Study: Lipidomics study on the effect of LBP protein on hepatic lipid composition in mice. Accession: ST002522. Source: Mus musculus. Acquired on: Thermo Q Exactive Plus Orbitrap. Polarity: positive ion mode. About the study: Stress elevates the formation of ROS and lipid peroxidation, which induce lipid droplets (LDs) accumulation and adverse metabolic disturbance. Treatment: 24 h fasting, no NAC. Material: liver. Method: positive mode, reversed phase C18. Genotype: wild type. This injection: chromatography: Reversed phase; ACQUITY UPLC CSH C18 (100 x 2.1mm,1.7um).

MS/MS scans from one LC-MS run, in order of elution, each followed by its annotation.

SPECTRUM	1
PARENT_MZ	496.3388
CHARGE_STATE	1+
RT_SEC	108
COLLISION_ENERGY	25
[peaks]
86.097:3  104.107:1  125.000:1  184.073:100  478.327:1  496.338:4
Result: The ion is C24H51NO7P+. Class: Glycerophospholipids. Confidence 0.99.
Assigned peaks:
  496.338 = C24H51NO7P+ (precursor)
  184.073 = C5H15NO4P+

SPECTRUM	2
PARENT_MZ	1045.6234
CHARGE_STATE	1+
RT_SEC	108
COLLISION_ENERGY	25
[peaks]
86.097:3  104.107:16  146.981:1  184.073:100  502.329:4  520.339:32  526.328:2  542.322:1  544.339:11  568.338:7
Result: Unknown.

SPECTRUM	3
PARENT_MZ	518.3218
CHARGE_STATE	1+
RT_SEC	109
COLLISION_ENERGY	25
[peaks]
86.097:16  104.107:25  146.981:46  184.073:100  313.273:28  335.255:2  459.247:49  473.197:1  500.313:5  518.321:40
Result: The ion is C24H50NNaO7P+. Class: Glycerophospholipids. Confidence 1.00.
Assigned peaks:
  518.321 = C24H50NNaO7P+ (precursor)
  500.313 = C24H48NNaO6P+ (loss of H2O)
  459.247 = C21H41NaO7P+ (loss of C3H9N)
  313.273 = C19H37O3+
  146.981 = C2H5NaO4P+
  104.107 = C5H14NO+
  86.097 = C5H12N+

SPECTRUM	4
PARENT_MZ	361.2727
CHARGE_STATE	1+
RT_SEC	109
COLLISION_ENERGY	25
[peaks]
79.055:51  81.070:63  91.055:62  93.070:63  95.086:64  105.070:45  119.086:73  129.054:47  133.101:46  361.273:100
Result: The ion is C23H37O3+. Confidence 1.00.
Assigned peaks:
  361.273 = C23H37O3+ (precursor)
  133.101 = C10H13+
  129.054 = C6H9O3+
  119.086 = C9H11+
  105.070 = C8H9+
  95.086 = C7H11+
  93.070 = C7H9+
  91.055 = C7H7+
  81.070 = C6H9+
  79.055 = C6H7+

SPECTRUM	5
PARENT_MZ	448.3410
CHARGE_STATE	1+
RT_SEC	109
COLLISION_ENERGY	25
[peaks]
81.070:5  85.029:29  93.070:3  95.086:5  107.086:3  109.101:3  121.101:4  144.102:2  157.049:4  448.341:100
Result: [M+H]+ of CAR 20:4, C27H45NO4 (rule-based lipid annotation). Double-bond position and branching are not determined.
Assigned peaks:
  448.341 = C27H46NO4+ (precursor)
  157.049 = C7H9O4+
  144.102 = C7H14NO2+
  121.101 = C9H13+
  109.101 = C8H13+
  107.086 = C8H11+
  95.086 = C7H11+
  93.070 = C7H9+
  85.029 = C4H5O2+
  81.070 = C6H9+

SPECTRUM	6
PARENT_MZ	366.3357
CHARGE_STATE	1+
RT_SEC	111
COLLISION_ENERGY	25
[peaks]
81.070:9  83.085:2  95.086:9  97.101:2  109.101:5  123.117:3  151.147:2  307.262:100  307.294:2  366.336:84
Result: Ion C23H44NO2+, likely [M]+ of C23H44NO2; structure open. Confidence 0.89.
Assigned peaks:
  366.336 = C23H44NO2+ (precursor)
  307.262 = C20H35O2+ (loss of C3H9N)
  109.101 = C8H13+
  95.086 = C7H11+
  81.070 = C6H9+

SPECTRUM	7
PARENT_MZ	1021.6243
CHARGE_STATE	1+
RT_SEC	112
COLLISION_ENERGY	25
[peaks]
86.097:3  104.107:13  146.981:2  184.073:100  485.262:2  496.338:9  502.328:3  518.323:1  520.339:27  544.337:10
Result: Unknown.

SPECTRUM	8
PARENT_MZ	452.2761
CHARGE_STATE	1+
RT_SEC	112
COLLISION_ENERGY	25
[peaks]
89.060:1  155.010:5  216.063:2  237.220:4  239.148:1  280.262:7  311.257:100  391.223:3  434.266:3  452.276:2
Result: Level 3: LPE 16:1 | C21H42NO7P | [M+H]+.
Assigned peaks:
  452.276 = C21H43NO7P+ (precursor)
  311.257 = C19H35O3+
  155.010 = C3H8O5P+

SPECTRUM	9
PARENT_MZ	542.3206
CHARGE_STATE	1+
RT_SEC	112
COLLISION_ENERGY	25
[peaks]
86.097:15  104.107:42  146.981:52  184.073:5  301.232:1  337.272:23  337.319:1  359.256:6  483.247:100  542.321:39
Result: Ion C26H50NNaO7P+, likely [M+Na]+ of C26H50NO7P; structure open. Confidence 0.98.
Assigned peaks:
  542.321 = C26H50NNaO7P+ (precursor)
  483.247 = C23H41NaO7P+ (loss of C3H9N)
  359.256 = C21H36NaO3+
  337.272 = C19H38NaO3+
  146.981 = C2H5NaO4P+
  104.107 = C5H14NO+
  86.097 = C5H12N+

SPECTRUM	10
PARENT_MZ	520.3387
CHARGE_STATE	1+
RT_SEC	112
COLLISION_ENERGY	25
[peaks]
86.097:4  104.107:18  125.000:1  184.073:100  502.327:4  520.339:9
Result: Lipid: LPC 18:2 (C26H50NO7P, [M+H]+). Co-elutes with 7, which gives this ion as a fragment: possibly formed in the source.
Assigned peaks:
  520.339 = C26H51NO7P+ (precursor)
  184.073 = C5H15NO4P+
  104.107 = C5H14NO+

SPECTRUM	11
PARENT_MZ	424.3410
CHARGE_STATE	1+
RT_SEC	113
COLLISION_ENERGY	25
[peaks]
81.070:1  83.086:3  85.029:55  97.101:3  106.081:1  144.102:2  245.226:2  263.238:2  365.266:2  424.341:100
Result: The ion is C25H46NO4+. Confidence 1.00.
Assigned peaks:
  424.341 = C25H46NO4+ (precursor)
  144.102 = C7H14NO2+
  97.101 = C7H13+
  85.029 = C4H5O2+
  83.086 = C6H11+

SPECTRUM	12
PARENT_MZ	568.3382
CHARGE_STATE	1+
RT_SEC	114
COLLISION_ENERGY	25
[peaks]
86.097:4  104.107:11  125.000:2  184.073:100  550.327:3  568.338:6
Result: Level 3: LPC 22:6 | C30H50NO7P | [M+H]+.
Assigned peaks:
  568.338 = C30H51NO7P+ (precursor)
  184.073 = C5H15NO4P+
  104.107 = C5H14NO+

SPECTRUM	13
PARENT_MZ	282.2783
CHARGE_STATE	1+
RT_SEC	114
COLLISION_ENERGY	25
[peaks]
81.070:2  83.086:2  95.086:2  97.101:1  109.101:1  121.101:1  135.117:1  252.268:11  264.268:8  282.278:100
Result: The ion is C18H36NO+. Confidence 1.00.
Assigned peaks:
  282.278 = C18H36NO+ (precursor)
  264.268 = C18H34N+ (loss of H2O)
  252.268 = C17H34N+ (loss of CH2O)
  135.117 = C10H15+
  121.101 = C9H13+
  109.101 = C8H13+
  97.101 = C7H13+
  95.086 = C7H11+
  83.086 = C6H11+
  81.070 = C6H9+

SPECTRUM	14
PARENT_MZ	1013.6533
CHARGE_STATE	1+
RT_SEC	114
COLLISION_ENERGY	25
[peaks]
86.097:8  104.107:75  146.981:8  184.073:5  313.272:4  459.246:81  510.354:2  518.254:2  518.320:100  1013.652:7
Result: The ion is C48H100N2NaO14P2+. Class: Glycerophospholipids. Confidence 0.99.
Assigned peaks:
  1013.652 = C48H100N2NaO14P2+ (precursor)
  104.107 = C5H14NO+
  86.097 = C5H12N+

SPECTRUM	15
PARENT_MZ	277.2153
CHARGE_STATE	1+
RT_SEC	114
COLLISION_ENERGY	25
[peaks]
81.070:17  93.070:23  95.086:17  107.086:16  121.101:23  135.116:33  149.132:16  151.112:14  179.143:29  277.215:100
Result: The ion is C18H29O2+. Confidence 1.00.
Assigned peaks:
  277.215 = C18H29O2+ (precursor)
  179.143 = C12H19O+ (loss of C6H10O)
  151.112 = C10H15O+
  149.132 = C11H17+
  135.116 = C10H15+
  121.101 = C9H13+
  107.086 = C8H11+
  95.086 = C7H11+
  93.070 = C7H9+
  81.070 = C6H9+

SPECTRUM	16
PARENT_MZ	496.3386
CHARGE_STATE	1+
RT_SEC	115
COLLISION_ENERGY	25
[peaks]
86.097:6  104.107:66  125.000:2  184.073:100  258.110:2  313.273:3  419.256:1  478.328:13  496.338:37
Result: LPC 16:0, C24H50NO7P, [M+H]+; lysophosphatidylcholine by its class-specific fragments.
Assigned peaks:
  496.338 = C24H51NO7P+ (precursor)
  478.328 = C24H49NO6P+ (loss of H2O)
  184.073 = C5H15NO4P+
  104.107 = C5H14NO+
  86.097 = C5H12N+

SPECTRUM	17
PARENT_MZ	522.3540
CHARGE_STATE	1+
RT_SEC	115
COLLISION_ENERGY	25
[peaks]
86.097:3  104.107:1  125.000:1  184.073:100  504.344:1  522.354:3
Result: The ion is C26H53NO7P+. Class: Glycerophospholipids. Confidence 1.00.
Assigned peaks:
  522.354 = C26H53NO7P+ (precursor)
  184.073 = C5H15NO4P+

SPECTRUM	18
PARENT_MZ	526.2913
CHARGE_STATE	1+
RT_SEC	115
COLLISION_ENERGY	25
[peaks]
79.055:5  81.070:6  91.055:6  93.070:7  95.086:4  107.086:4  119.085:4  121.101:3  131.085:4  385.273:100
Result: Fragments are those of a lysophosphatidylethanolamine. Mass fits LPE 22:6, C27H44NO7P, as [M+H]+. Double-bond position and branching are not determined.
Assigned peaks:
  131.085 = C10H11+
  93.070 = C7H9+
  91.055 = C7H7+
  81.070 = C6H9+
  79.055 = C6H7+

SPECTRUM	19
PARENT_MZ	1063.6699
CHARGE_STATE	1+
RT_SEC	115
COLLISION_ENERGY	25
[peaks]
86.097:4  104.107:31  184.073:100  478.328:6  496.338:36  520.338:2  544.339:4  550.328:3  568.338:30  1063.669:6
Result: Unassigned.

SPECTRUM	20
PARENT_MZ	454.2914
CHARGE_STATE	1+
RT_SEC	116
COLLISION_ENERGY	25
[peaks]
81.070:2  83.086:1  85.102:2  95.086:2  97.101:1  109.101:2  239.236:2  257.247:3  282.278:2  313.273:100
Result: Level 3: LPE 16:0 | C21H44NO7P | [M+H]+. The spectrum gives chain length, not branching or attachment site.

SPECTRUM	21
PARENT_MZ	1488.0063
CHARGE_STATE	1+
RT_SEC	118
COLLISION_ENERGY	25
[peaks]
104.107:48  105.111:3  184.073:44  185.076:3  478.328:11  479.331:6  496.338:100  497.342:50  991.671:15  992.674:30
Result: Unassigned.

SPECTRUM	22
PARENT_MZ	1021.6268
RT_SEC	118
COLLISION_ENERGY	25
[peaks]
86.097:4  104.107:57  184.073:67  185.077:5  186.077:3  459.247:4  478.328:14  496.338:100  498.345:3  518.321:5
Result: No annotation.

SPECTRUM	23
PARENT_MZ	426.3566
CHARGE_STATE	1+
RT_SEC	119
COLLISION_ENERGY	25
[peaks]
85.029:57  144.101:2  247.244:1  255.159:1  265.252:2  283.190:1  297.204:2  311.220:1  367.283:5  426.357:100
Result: The ion is C25H48NO4+. Confidence 1.00.
Assigned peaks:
  426.357 = C25H48NO4+ (precursor)
  85.029 = C4H5O2+

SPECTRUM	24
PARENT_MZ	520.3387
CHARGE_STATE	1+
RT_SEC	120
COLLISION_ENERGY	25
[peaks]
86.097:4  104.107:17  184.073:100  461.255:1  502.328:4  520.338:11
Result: Level 3: LPC 18:2 | C26H50NO7P | [M+H]+.
Assigned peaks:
  520.338 = C26H51NO7P+ (precursor)
  184.073 = C5H15NO4P+
  104.107 = C5H14NO+

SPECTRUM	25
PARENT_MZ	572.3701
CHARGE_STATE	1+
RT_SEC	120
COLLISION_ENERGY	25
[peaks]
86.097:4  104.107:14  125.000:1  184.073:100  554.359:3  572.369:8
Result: Lipid: LPC 22:4 (C30H54NO7P, [M+H]+).
Assigned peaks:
  572.369 = C30H55NO7P+ (precursor)
  184.073 = C5H15NO4P+
  104.107 = C5H14NO+

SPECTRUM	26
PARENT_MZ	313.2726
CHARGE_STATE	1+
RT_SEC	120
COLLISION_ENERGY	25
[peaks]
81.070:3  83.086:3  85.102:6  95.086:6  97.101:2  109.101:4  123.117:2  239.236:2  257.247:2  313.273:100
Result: The ion is C19H37O3+. Possibly formed in the source. Confidence 1.00.
Assigned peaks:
  313.273 = C19H37O3+ (precursor)
  257.247 = C16H33O2+ (loss of C3H4O)
  239.236 = C16H31O+ (loss of C3H6O2)
  123.117 = C9H15+
  109.101 = C8H13+
  97.101 = C7H13+
  95.086 = C7H11+
  85.102 = C6H13+
  83.086 = C6H11+
  81.070 = C6H9+

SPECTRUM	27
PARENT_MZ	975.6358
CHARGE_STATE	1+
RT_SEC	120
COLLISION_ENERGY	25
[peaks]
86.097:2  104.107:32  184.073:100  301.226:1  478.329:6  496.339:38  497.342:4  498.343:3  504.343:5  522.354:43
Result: No annotation.

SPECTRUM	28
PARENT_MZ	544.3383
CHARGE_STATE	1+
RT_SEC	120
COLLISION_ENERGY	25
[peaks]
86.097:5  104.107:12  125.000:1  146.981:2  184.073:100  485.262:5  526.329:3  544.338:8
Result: The ion is C26H52NNaO7P+. This ion alone may not settle the call. Confidence 0.98.
Assigned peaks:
  544.338 = C26H52NNaO7P+ (precursor)
  104.107 = C5H14NO+
  86.097 = C5H12N+

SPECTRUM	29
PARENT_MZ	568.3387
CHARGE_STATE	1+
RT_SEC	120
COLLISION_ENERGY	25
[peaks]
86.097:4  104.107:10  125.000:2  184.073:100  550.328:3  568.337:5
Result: Fragments are those of a lysophosphatidylcholine. Mass fits LPC 22:6, C30H50NO7P, as [M+H]+. Double-bond position and branching are not determined.
Assigned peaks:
  568.337 = C30H51NO7P+ (precursor)
  184.073 = C5H15NO4P+
  104.107 = C5H14NO+
  86.097 = C5H12N+

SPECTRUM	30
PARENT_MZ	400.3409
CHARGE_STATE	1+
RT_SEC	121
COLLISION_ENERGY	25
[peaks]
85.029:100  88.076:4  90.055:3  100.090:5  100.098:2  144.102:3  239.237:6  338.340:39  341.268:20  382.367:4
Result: The ion is C23H46NO4+. Confidence 1.00.
Assigned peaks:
  239.237 = C16H31O+
  85.029 = C4H5O2+

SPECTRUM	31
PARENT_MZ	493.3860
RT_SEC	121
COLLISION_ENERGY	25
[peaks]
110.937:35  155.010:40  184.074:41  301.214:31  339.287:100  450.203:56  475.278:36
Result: No confident match or formula.

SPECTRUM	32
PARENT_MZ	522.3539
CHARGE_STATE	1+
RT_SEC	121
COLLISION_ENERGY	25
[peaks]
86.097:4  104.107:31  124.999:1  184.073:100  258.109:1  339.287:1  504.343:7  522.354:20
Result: Lipid: LPC 18:1 (C26H52NO7P, [M+H]+). Co-elutes with 27, which gives this ion as a fragment: possibly formed in the source.
Assigned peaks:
  522.354 = C26H53NO7P+ (precursor)
  184.073 = C5H15NO4P+
  104.107 = C5H14NO+

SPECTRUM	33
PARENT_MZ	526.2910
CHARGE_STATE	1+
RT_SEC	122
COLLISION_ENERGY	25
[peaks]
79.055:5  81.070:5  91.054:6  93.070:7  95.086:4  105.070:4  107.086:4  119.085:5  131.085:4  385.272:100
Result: LPE 22:6, C27H44NO7P, [M+H]+; lysophosphatidylethanolamine by its class-specific fragments. The chain is known only by its carbons and double bonds.
Assigned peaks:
  131.085 = C10H11+
  119.085 = C9H11+
  107.086 = C8H11+
  95.086 = C7H11+
  93.070 = C7H9+
  91.054 = C7H7+
  81.070 = C6H9+
  79.055 = C6H7+

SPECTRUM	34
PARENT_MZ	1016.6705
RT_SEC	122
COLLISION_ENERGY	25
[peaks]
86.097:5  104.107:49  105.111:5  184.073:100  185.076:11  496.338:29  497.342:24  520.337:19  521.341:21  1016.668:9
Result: Not annotated.

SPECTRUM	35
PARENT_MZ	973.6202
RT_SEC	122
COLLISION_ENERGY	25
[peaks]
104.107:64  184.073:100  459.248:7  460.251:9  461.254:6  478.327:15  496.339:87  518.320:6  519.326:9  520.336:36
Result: No confident match or formula.

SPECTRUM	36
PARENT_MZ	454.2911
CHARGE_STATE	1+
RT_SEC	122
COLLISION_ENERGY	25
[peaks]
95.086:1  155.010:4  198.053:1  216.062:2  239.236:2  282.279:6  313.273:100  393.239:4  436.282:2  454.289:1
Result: Lipid: LPE 16:0 (C21H44NO7P, [M+H]+). Branching and the place of the chain on the backbone are not determined.
Assigned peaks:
  454.289 = C21H45NO7P+ (precursor)
  282.279 = C18H36NO+
  155.010 = C3H8O5P+

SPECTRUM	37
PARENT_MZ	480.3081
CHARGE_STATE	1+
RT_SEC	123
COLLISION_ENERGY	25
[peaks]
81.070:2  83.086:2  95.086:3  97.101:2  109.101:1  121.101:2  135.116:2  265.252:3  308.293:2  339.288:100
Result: [M+H]+ of LPE 18:1, C23H46NO7P (rule-based lipid annotation).

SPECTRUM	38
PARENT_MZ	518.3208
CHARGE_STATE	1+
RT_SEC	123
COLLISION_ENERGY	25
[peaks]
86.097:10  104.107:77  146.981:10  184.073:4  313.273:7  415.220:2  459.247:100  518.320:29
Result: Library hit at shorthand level: LPC 16:0 | C24H50NO7P | [M+Na]+.
Assigned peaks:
  518.320 = C24H50NNaO7P+ (precursor)
  459.247 = C21H41NaO7P+ (loss of C3H9N)
  146.981 = C2H5NaO4P+
  104.107 = C5H14NO+
  86.097 = C5H12N+
